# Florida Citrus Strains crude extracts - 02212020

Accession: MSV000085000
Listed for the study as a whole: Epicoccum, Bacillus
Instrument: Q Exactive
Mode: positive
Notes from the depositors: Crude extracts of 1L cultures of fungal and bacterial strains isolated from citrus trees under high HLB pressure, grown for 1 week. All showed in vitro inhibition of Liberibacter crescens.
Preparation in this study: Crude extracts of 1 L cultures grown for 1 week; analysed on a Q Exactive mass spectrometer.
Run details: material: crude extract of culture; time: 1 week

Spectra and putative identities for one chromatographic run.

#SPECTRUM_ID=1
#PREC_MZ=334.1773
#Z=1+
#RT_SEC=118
275.1399 | 100 <C15H19N2O3+>
334.1771 | 61 <C17H24N3O4+ precursor>
292.1665 | 53 <C15H22N3O3+>
84.0817 | 17 <C5H10N+>
247.1450 | 14 <C14H19N2O2+>
126.0920 | 12 <C7H12NO+>
136.0763 | 11 <C8H10NO+>
85.0405 | 7 <C3H5N2O+>
169.0978 | 6 <C8H13N2O2+>
274.1559 | 6 <C15H20N3O2+>
Result: C17H24N3O4+; most likely C17H23N3O4 as [M+H]+. No structure assigned. Likely class: Carboxylic acids and derivatives.

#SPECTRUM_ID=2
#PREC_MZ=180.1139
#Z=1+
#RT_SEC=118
180.1137 | 100 <C9H14N3O+ precursor>
139.0870 | 76 <C7H11N2O+>
138.1031 | 65 <C7H12N3+>
121.0766 | 41 <C7H9N2+>
137.0953 | 31 <C7H11N3+•>
163.1235 | 31
162.1030 | 24 <C9H12N3+>
134.0606 | 6 <C8H8NO+>
Result: The ion is C9H14N3O+.

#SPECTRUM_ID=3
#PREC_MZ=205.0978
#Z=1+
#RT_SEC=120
188.0712 | 100 <C11H10NO2+>
146.0605 | 75 <C9H8NO+>
144.0813 | 12 <C10H10N+>
118.0658 | 10 <C8H8N+>
159.0922 | 8 <C10H11N2+>
205.0967 | 7 <C11H13N2O2+ precursor>
132.0813 | 5 <C9H10N+>
170.0606 | 4 <C11H8NO+>
Result: Level 2: Tryptophan | C11H12N2O2 | [M+H]+ | NC(Cc1c[nH]c2ccccc12)C(=O)O The spectrum does not separate it from O=C(O)CNCc1c[nH]c2ccccc12. Compound class: Organoheterocyclic compounds / Indoles and derivatives.

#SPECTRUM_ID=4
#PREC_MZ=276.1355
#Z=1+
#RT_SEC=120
120.0814 | 100 <C8H10N+>
231.1135 | 56 <C13H15N2O2+>
259.1085 | 54 <C14H15N2O3+>
84.0452 | 19 <C4H6NO+>
186.0919 | 13 <C12H12NO+>
Result: The ion is C14H18N3O3+. Likely class: Carboxylic acids and derivatives.
Ranked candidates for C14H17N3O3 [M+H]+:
Cyclo(S-Phe-S-Gln), NC(=O)CCC1NC(=O)C(Cc2ccccc2)NC1=O: 0.30
other: 0.70

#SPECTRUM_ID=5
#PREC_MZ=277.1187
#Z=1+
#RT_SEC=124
125.0716 | 100 <C6H9N2O+>
136.0763 | 65 <C8H10NO+>
231.1137 | 62 <C13H15N2O2+>
259.1086 | 55 <C14H15N2O3+>
107.0499 | 37 <C7H7O+>
203.1187 | 26 <C12H15N2O+>
277.1192 | 23 <C14H17N2O4+ precursor>
153.0665 | 22 <C7H9N2O2+>
226.0395 | 13
260.1120 | 13
Result: C14H17N2O4+; most likely C14H16N2O4 as [M+H]+. No structure assigned. Likely class: Carboxylic acids and derivatives.

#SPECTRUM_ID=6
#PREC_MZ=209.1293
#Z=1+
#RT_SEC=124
209.1292 | 100 <C11H17N2O2+ precursor>
125.0716 | 84 <C6H9N2O+>
153.0664 | 17 <C7H9N2O2+>
Result: The ion is C11H17N2O2+.

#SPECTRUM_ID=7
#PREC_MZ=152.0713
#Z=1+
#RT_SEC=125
107.0496 | 100 <C7H7O+>
135.0443 | 99 <C8H7O2+>
95.0498 | 37 <C6H7O+>
152.0708 | 22 <C8H10NO2+ precursor>
79.0549 | 10 <C6H7+>
Result: The ion is C8H10NO2+. Possibly formed in the source.

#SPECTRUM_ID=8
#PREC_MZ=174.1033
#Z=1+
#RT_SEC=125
174.1031 | 100 <C10H12N3+ precursor>
130.0658 | 44 <C9H8N+>
157.0767 | 22 <C10H9N2+>
97.0656 | 4
118.0658 | 3 <C8H8N+>
146.0607 | 2
Result: C10H12N3+; most likely C10H11N3 as [M+H]+. No structure assigned.

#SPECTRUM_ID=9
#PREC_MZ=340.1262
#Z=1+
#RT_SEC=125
152.0573 | 100 <C5H6N5O+>
111.0448 | 52 <C6H7O2+>
299.1010 | 24 <C11H15N4O6+>
190.1095 | 22 <C9H12N5+>
208.1199 | 13
183.1135 | 13 <C9H15N2O2+>
101.0606 | 11 <C5H9O2+>
129.0553 | 6 <C6H9O3+>
340.1284 | 6 <C13H18N5O6+ precursor>
97.0291 | 4 <C5H5O2+>
Result: C13H18N5O6+; most likely C13H17N5O6 as [M+H]+. No structure assigned. Likely class: Purine nucleosides.
Ranked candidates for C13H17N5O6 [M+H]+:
COC1C(O)C(COC(C)=O)OC1n1cnc2c(=O)nc(N)[nH]c21 (in silico): 0.06
COC1C(O)C(CO)OC1n1cnc2c(=O)[nH]c(NC(C)=O)nc21: 0.04
COC1OC2C(C(C)O)OC(n3cnc4c(=O)[nH]c(N)nc43)C2O1: 0.04
other: 0.86

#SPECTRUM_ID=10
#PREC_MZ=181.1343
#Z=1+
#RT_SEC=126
153.1392 | 100 <C9H17N2+>
181.1340 | 97 <C10H17N2O+ precursor>
113.0717 | 31 <C5H9N2O+>
163.0871 | 19
121.0767 | 13 <C7H9N2+>
163.1235 | 12 <C10H15N2+>
153.1033 | 11 <C8H13N2O+>
124.1127 | 11 <C8H14N+>
139.0870 | 8 <C7H11N2O+>
135.0922 | 8 <C8H11N2+>
Result: The ion is C10H17N2O+.

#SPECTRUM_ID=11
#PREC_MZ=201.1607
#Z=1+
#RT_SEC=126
145.1341 | 100 <C7H17N2O+>
86.0973 | 94 <C5H12N+>
128.1076 | 67 <C7H14NO+>
201.1604 | 65 <C10H21N2O2+ precursor>
141.0664 | 40
117.0221 | 33
159.0326 | 32
159.1497 | 30 <C8H19N2O+>
142.1232 | 27 <C8H16NO+>
156.1025 | 26 <C8H14NO2+>
Result: C10H21N2O2+; most likely C10H20N2O2 as [M+H]+. No structure assigned. Likely class: Carboxylic acids and derivatives.
Ranked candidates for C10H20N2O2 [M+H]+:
CCC(=O)NCCCCCNC(C)=O (in silico): 0.09
6-acetamido-N-ethylhexanamide, CCNC(=O)CCCCCNC(C)=O: 0.04
other: 0.87

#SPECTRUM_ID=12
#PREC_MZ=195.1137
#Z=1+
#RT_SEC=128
139.1235 | 100 <C8H15N2+>
167.1185 | 56 <C9H15N2O+>
195.1134 | 31 <C10H15N2O2+ precursor>
149.1079 | 12 <C9H13N2+>
177.1028 | 11 <C10H13N2O+>
112.1128 | 7 <C7H14N+>
110.0971 | 7 <C7H12N+>
Result: The ion is C10H15N2O2+.

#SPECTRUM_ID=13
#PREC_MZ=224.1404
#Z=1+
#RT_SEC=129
224.1400 | 100 <C11H18N3O2+ precursor>
165.1393 | 44 <C10H17N2+>
165.1030 | 39 <C9H13N2O+>
196.1452 | 31 <C10H18N3O+>
179.1185 | 20 <C10H15N2O+>
86.0974 | 16 <C5H12N+>
196.1176 | 15
206.1304 | 9 <C11H16N3O+>
112.0765 | 8 <C6H10NO+>
164.1187 | 6 <C9H14N3+>
Result: Best ion formula, uncertain: C11H18N3O2+.

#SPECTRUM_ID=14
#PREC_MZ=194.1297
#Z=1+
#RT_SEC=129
135.0922 | 100 <C8H11N2+>
177.1029 | 32 <C10H13N2O+>
149.1079 | 30 <C9H13N2+>
194.1296 | 23 <C10H16N3O+ precursor>
Result: The ion is C10H16N3O+.

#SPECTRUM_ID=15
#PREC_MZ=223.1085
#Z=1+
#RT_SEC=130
195.1135 | 100 <C10H15N2O2+>
223.1085 | 80 <C11H15N2O3+ precursor>
82.0660 | 38 <C5H8N+>
128.0712 | 22 <C6H10NO2+>
167.1185 | 11 <C9H15N2O+>
205.0979 | 6 <C11H13N2O2+>
Result: C11H15N2O3+; most likely C11H14N2O3 as [M+H]+. No structure assigned. Likely class: Carboxylic acids and derivatives.

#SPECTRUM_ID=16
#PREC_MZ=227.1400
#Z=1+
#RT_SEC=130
209.1293 | 100 <C11H17N2O2+>
227.1388 | 78 <C11H19N2O3+ precursor>
86.0974 | 59 <C5H12N+>
125.0716 | 41 <C6H9N2O+>
165.0890 | 38
151.0734 | 32
181.1342 | 17 <C10H17N2O+>
100.1129 | 9 <C6H14N+>
114.0921 | 8 <C6H12NO+>
154.1232 | 8 <C9H16NO+>
Result: C11H19N2O3+; most likely C11H18N2O3 as [M+H]+. No structure assigned.

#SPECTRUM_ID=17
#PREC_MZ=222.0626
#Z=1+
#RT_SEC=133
177.0410 | 100 <C7H13OS2+>
101.0428 | 49 <C5H9S+>
187.0254 | 29 <C8H11OS2+>
205.0360 | 22 <C8H13O2S2+>
222.0626 | 18 <C8H16NO2S2+ precursor>
159.0304 | 15 <C7H11S2+>
121.0655 | 9 <C8H9O+>
140.1076 | 6 <C8H14NO+>
125.0427 | 5 <C7H9S+>
127.0583 | 5 <C7H11S+>
Result: The ion is C8H16NO2S2+. Likely class: Dithiolanes.

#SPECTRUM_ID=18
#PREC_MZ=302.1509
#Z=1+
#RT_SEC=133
261.1240 | 100 <C14H17N2O3+>
136.0761 | 74 <C8H10NO+>
98.0607 | 16 <C5H8NO+>
107.0497 | 10 <C7H7O+>
155.0819 | 10 <C7H11N2O2+>
233.1291 | 6 <C13H17N2O2+>
Result: Best ion formula, uncertain: C16H20N3O3+.

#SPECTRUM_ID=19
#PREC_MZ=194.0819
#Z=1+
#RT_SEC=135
134.0606 | 100 <C8H8NO+>
152.0711 | 93 <C8H10NO2+>
135.0446 | 23 <C8H7O2+>
107.0499 | 16 <C7H7O+>
135.0921 | 8
100.0401 | 4 <C4H6NO2+>
Result: C10H12NO3+; most likely C10H11NO3 as [M+H]+. No structure assigned.
Ranked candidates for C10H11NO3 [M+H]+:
N-[2-(4-Hydroxyphenyl)-2-oxoethyl]acetamide, CC(=O)NCC(=O)c1ccc(O)cc1: 0.19
N-acetyl-2-(4-hydroxyphenyl)acetamide, CC(=O)NC(=O)Cc1ccc(O)cc1: 0.03
other: 0.78

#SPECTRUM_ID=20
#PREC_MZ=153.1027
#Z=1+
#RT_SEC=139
153.1028 | 100 <C8H13N2O+ precursor>
135.0922 | 42 <C8H11N2+>
110.0845 | 14
123.0923 | 10 <C7H11N2+>
109.0767 | 4 <C6H9N2+>
111.0923 | 3 <C6H11N2+>
138.0791 | 2
125.0714 | 2 <C6H9N2O+>
Result: The ion is C8H13N2O+. Likely class: Diazines.
